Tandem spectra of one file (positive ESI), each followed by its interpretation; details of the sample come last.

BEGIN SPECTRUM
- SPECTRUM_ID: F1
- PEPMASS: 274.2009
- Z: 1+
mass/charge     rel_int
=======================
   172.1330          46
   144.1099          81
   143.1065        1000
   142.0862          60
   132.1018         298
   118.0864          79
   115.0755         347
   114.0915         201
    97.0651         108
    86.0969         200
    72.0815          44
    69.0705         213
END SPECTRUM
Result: Fragments: 143.1065 C8H15O2+, 115.0755 C6H11O2+. Ion formula C14H28NO4+; adduct and structure open. Class: Carboxylic acids and derivatives. It comes off at 176 s.

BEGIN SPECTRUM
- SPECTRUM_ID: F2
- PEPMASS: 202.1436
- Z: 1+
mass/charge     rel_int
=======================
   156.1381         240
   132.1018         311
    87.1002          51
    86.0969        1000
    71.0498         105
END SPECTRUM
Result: Ion C10H20NO3+, likely [M+H]+ of C10H19NO3; structure open. Class: Carboxylic acids and derivatives. It comes off at 176 s.

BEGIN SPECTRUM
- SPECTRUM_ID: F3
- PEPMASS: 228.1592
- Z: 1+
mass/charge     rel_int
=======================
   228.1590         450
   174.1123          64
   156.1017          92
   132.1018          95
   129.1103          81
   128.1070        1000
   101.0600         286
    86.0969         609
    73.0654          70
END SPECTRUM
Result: Ion C12H22NO3+, likely [M+H]+ of C12H21NO3; structure open. Class: Carboxylic acids and derivatives. It comes off at 178 s.

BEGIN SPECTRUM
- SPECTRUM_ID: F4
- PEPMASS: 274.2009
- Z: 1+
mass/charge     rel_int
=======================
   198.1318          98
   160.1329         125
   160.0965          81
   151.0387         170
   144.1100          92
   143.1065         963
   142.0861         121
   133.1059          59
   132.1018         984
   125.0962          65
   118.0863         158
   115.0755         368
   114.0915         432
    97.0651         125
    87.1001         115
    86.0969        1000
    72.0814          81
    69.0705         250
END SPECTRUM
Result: Ion formula C14H28NO4+; adduct and structure open. Class: Carboxylic acids and derivatives. It comes off at 180 s.

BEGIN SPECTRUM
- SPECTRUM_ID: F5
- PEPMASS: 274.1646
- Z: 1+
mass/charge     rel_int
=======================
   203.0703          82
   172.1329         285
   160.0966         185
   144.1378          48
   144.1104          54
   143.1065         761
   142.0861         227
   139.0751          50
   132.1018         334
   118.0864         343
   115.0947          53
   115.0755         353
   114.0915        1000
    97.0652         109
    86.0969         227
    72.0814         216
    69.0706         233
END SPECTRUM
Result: Assigned ions: 143.1065 C8H15O2+, 115.0755 C6H11O2+, 114.0915 C6H12NO+. Ion C13H24NO5+, likely [M+H]+ of C13H23NO5; structure open. It comes off at 174 s.

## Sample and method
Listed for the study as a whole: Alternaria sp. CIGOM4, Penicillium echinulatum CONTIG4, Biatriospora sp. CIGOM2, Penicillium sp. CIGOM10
Mass spectrometer: Q Exactive Plus
Sample metadata: extract: methanol-chloroform 1:1, defatted with hexane; material: fungal solid rice culture extract
Dataset: SELECTED DEEP SEA SEDIMENT FUNGI CIGOM 20211012
Keywords: marine fungi, deep-sea sediments, metabolomics
Accession: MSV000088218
